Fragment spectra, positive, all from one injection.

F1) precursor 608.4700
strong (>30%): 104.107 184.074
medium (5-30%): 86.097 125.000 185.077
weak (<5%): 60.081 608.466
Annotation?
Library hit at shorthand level: LPC 24:0 | C32H66NO7P | [M+H]+. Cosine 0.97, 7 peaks. tR 326 s.
Fragment ions: 608.466 = precursor; 184.074 = C5H15NO4P+; 125.000 = C2H6O4P+; 104.107 = C5H14NO+; 86.097 = C5H12N+; 60.081 = C3H10N+

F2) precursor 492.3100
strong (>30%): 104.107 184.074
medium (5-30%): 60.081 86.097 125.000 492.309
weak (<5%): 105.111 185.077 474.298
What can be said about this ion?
Level 3: LPC 16:2 | C24H46NO7P | [M+H]+. tR 284 s.
Fragment ions: 492.309 = precursor; 474.298 = C24H45NO6P+ (H2O lost); 184.074 = C5H15NO4P+; 125.000 = C2H6O4P+; 104.107 = C5H14NO+; 86.097 = C5H12N+; 60.081 = C3H10N+

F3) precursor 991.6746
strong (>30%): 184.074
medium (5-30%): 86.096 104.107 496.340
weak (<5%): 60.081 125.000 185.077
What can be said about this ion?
The ion is C48H101N2O14P2+. Estimated probability 0.98. tR 305 s.
Fragment ions: 496.340 = C24H51NO7P+; 184.074 = C5H15NO4P+; 104.107 = C5H14NO+; 86.096 = C5H12N+

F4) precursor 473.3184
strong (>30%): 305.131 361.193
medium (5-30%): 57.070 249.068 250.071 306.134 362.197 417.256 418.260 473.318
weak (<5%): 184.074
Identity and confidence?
C29H46O3P+; most likely C29H45O3P as [M+H]+. No structure assigned. Estimated probability 0.94. tR 357 s.
Fragment ions: 473.318 = precursor; 417.256 = C25H38O3P+ (C4H8 lost); 361.193 = C21H30O3P+ (C8H16 lost); 305.131 = C17H22O3P+ (C12H24 lost); 249.068 = C13H14O3P+; 57.070 = C4H9+
Ranked candidates for C29H45O3P [M+H]+: CC(C)(C)c1ccc(OP(C)(=O)Oc2ccc(C(C)(C)C)cc2C(C)(C)C)c(C(C)(C)C)c1 (0.25); bis(2,4-ditert-butylphenyl) methyl phosphite, COP(Oc1ccc(C(C)(C)C)cc1C(C)(C)C)Oc1ccc(C(C)(C)C)cc1C(C)(C)C (0.14); Cc1cc(C(C)(C)C)c(OP(O)Oc2ccc(C(C)(C)C)cc2C(C)(C)C)c(C(C)(C)C)c1 (0.11); other (0.50)

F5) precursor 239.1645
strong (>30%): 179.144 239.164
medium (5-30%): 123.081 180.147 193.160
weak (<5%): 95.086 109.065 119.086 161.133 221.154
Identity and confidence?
The ion is C14H23O3+. Estimated probability 1.00. tR 310 s.
Fragment ions: 239.164 = precursor; 193.160 = C13H21O+ (CH2O2 lost); 179.144 = C12H19O+ (C2H4O2 lost); 123.081 = C8H11O+ (C6H12O2 lost)

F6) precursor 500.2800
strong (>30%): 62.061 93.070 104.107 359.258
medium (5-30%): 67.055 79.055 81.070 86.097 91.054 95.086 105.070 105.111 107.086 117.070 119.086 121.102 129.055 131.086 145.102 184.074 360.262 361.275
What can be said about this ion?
The ion is C25H43NO7P+. Estimated probability 1.00. tR 294 s.
Fragment ions: 361.275 = C23H37O3+ (C2H6NO4P lost); 359.258 = C23H35O3+ (C2H8NO4P lost); 184.074 = C5H15NO4P+; 145.102 = C11H13+; 131.086 = C10H11+; 129.055 = C6H9O3+; 121.102 = C9H13+; 119.086 = C9H11+; 117.070 = C9H9+; 107.086 = C8H11+; 105.070 = C8H9+; 104.107 = C5H14NO+; 95.086 = C7H11+; 93.070 = C7H9+; 91.054 = C7H7+; 86.097 = C5H12N+; 81.070 = C6H9+; 79.055 = C6H7+; 67.055 = C5H7+; 62.061 = C2H8NO+

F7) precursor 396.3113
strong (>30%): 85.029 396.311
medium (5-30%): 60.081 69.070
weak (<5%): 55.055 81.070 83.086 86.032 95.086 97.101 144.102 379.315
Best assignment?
The ion is C23H42NO4+. Estimated probability 1.00. tR 296 s.
Fragment ions: 396.311 = precursor; 95.086 = C7H11+; 85.029 = C4H5O2+; 69.070 = C5H9+; 60.081 = C3H10N+

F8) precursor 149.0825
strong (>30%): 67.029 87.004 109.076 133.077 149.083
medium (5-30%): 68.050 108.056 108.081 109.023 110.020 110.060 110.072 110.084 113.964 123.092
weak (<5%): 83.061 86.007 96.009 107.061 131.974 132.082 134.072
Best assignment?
The ion is C7H9N4+. Estimated probability 0.99. tR 382 s.
Fragment ions: 149.083 = precursor; 110.072 = C5H8N3+ (C2HN lost); 109.076 = C6H9N2+ (CN2 lost); 108.056 = C5H6N3+ (C2H3N lost); 68.050 = C4H6N+ (C3H3N3 lost); 67.029 = C3H3N2+ (C4H6N2 lost)
Ranked candidates for C7H8N4 [M+H]+: (2,6-dimethylpyrimidin-4-yl)cyanamide, Cc1cc(NC#N)nc(C)n1 (0.07); 5,7-dimethyl-[1,2,4]triazolo[1,5-a]pyrimidine, Cc1cc(C)n2ncnc2n1 (0.03); other (0.90)

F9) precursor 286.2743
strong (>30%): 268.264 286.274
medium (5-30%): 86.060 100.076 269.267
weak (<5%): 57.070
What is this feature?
C17H36NO2+; most likely C17H35NO2 as [M+H]+. No structure assigned. Estimated probability 0.89. tR 282 s.
Fragment ions: 286.274 = precursor; 268.264 = C17H34NO+ (H2O lost); 100.076 = C5H10NO+ (C12H26O lost); 86.060 = C4H8NO+

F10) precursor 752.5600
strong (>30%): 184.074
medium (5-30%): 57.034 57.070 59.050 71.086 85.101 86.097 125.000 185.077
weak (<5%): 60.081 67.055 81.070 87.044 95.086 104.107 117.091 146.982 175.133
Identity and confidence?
C43H79NO7P+; most likely C43H78NO7P as [M+H]+. No structure assigned. Estimated probability 0.93. tR 374 s.
Fragment ions: 184.074 = C5H15NO4P+; 125.000 = C2H6O4P+; 87.044 = C4H7O2+; 86.097 = C5H12N+; 85.101 = C6H13+; 71.086 = C5H11+; 59.050 = C3H7O+; 57.070 = C4H9+; 57.034 = C3H5O+

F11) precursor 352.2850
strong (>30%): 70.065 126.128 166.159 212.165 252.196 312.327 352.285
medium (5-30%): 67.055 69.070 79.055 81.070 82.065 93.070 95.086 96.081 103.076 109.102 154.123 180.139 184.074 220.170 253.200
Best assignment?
Best formula C21H37NO3 as [M+H]+; not identified further. tR 353 s.
Fragment ions: 352.285 = precursor; 252.196 = C15H26NO2+ (C6H12O lost); 220.170 = C14H22NO+ (C7H16O2 lost); 212.165 = C12H22NO2+ (C9H16O lost); 180.139 = C11H18NO+ (C10H20O2 lost); 166.159 = C11H20N+ (C10H18O3 lost); 154.123 = C9H16NO+ (C12H22O2 lost); 126.128 = C8H16N+; 109.102 = C8H13+; 103.076 = C5H11O2+; 96.081 = C6H10N+; 95.086 = C7H11+; 93.070 = C7H9+; 82.065 = C5H8N+; 81.070 = C6H9+; 79.055 = C6H7+; 70.065 = C4H8N+; 69.070 = C5H9+; 67.055 = C5H7+

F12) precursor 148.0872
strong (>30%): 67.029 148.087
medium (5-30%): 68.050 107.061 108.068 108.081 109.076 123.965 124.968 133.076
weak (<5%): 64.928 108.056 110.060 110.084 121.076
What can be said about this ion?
The ion is C8H10N3+. Estimated probability 0.92. tR 389 s.
Fragment ions: 148.087 = precursor; 109.076 = C6H9N2+ (C2HN lost); 108.081 = C7H10N+ (CN2 lost); 107.061 = C6H7N2+ (C2H3N lost); 68.050 = C4H6N+ (C4H4N2 lost); 67.029 = C3H3N2+ (C5H7N lost)

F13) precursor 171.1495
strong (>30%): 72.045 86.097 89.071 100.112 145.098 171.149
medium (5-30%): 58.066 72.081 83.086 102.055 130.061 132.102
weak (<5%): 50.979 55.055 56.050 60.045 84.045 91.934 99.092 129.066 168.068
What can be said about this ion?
C9H19N2O+; most likely C9H18N2O as [M+H]+. No structure assigned. Estimated probability 0.98. tR 357 s.
Fragment ions: 171.149 = precursor; 100.112 = C6H14N+ (C3H5NO lost); 99.092 = C5H11N2+ (C4H8O lost); 89.071 = C3H9N2O+ (C6H10 lost); 86.097 = C5H12N+ (C4H7NO lost); 83.086 = C6H11+ (C3H8N2O lost); 72.081 = C4H10N+ (C5H9NO lost); 72.045 = C3H6NO+ (C6H13N lost); 60.045 = C2H6NO+ (C7H13N lost); 58.066 = C3H8N+ (C6H11NO lost); 55.055 = C4H7+ (C5H12N2O lost)

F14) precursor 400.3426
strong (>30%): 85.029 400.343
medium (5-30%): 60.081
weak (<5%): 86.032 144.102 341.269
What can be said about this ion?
The ion is C23H46NO4+. Class: Fatty Acyls. Estimated probability 1.00. tR 314 s.
Fragment ions: 400.343 = precursor; 341.269 = C20H37O4+ (C3H9N lost); 85.029 = C4H5O2+; 60.081 = C3H10N+

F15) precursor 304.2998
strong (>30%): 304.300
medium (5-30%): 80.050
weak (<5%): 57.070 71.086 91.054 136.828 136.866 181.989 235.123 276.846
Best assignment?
Cetylpyridinium, CCCCCCCCCCCCCCCC[n+]1ccccc1 or a close isomer (C21H38N, [M]+). Estimated probability 0.96. tR 350 s.
Fragment ions: 304.300 = precursor; 91.054 = C7H7+; 80.050 = C5H6N+; 71.086 = C5H11+; 57.070 = C4H9+
Ranked candidates for C21H38N [M]+: Cetylpyridinium, CCCCCCCCCCCCCCCC[n+]1ccccc1 (0.96); other (0.04)

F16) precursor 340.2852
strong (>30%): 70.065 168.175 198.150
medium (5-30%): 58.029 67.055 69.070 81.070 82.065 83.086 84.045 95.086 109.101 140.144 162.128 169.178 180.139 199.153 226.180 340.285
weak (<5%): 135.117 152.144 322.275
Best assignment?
The ion is C20H38NO3+. Estimated probability 0.99. tR 347 s.
Fragment ions: 340.285 = precursor; 322.275 = C20H36NO2+ (H2O lost); 226.180 = C13H24NO2+ (C7H14O lost); 198.150 = C11H20NO2+ (C9H18O lost); 180.139 = C11H18NO+ (C9H20O2 lost); 168.175 = C11H22N+ (C9H16O3 lost); 162.128 = C11H16N+ (C9H22O3 lost); 152.144 = C10H18N+ (C10H20O3 lost); 140.144 = C9H18N+; 135.117 = C10H15+; 109.101 = C8H13+; 95.086 = C7H11+; 84.045 = C4H6NO+; 83.086 = C6H11+; 82.065 = C5H8N+; 81.070 = C6H9+; 70.065 = C4H8N+; 69.070 = C5H9+; 67.055 = C5H7+; 58.029 = C2H4NO+

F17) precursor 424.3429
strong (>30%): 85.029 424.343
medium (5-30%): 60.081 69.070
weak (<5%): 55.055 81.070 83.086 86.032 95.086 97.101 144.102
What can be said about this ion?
The ion is C25H46NO4+. Class: Fatty Acyls. Estimated probability 1.00. tR 309 s.
Fragment ions: 424.343 = precursor; 85.029 = C4H5O2+; 83.086 = C6H11+; 69.070 = C5H9+; 60.081 = C3H10N+

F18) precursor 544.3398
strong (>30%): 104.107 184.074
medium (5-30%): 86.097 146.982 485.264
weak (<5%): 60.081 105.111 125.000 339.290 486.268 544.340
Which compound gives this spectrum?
C26H52NO7P, [M+Na]+: LPC 18:1 or an isomer (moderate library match). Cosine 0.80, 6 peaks. tR 312 s.
Fragment ions: 544.340 = precursor; 485.264 = C23H43NaO7P+ (C3H9N lost); 146.982 = C2H5NaO4P+; 104.107 = C5H14NO+; 86.097 = C5H12N+

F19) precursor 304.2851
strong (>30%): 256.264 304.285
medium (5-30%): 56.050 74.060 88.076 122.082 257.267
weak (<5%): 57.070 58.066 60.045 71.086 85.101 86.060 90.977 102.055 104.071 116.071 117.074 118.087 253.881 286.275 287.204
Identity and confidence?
The ion is C17H38NO3+. Class: Organonitrogen compounds. Estimated probability 0.98. tR 282 s.
Fragment ions: 304.285 = precursor; 286.275 = C17H36NO2+ (H2O lost); 256.264 = C16H34NO+ (CH4O2 lost); 122.082 = C4H12NO3+ (C13H26 lost); 118.087 = C5H12NO2+ (C12H26O lost); 116.071 = C5H10NO2+ (C12H28O lost); 88.076 = C4H10NO+; 86.060 = C4H8NO+; 85.101 = C6H13+; 74.060 = C3H8NO+; 71.086 = C5H11+; 58.066 = C3H8N+; 57.070 = C4H9+; 56.050 = C3H6N+

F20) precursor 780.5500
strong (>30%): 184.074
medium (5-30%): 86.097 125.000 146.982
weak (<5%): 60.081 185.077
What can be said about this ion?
C44H79NO8P+; most likely C44H78NO8P as [M+H]+. No structure assigned. Estimated probability 0.98. tR 292 s.
Fragment ions: 184.074 = C5H15NO4P+; 125.000 = C2H6O4P+; 86.097 = C5H12N+

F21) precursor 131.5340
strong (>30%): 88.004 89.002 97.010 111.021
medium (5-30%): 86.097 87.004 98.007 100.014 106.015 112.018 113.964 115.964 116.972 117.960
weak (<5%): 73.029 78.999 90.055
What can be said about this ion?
Not annotated. tR 394 s.

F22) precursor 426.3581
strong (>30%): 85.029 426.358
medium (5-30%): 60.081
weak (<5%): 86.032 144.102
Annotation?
The ion is C25H48NO4+. Estimated probability 1.00. tR 317 s.
Fragment ions: 426.358 = precursor; 85.029 = C4H5O2+; 60.081 = C3H10N+

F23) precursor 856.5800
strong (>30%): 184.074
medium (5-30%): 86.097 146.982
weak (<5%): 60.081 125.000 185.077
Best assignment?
Lipid PC 42:9 (C50H82NO8P, [M+H]+); chains and positions are not fixed. Estimated probability 0.98. tR 344 s.
Fragment ions: 184.074 = C5H15NO4P+; 125.000 = C2H6O4P+; 86.097 = C5H12N+

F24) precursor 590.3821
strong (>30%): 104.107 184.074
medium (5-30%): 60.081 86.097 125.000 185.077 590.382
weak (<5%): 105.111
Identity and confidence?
The ion is C30H57NO8P+. Estimated probability 1.00. tR 316 s.
Fragment ions: 590.382 = precursor; 184.074 = C5H15NO4P+; 125.000 = C2H6O4P+; 104.107 = C5H14NO+; 86.097 = C5H12N+; 60.081 = C3H10N+

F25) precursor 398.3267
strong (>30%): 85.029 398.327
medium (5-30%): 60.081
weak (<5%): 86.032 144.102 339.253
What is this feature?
The ion is C23H44NO4+. Estimated probability 1.00. tR 305 s.
Fragment ions: 398.327 = precursor; 85.029 = C4H5O2+; 60.081 = C3H10N+

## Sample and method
Source: Mus musculus
Instrument: Q Exactive
Preparation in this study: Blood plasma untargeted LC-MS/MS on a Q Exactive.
Sample: time: 10 weeks; material: blood plasma
Study: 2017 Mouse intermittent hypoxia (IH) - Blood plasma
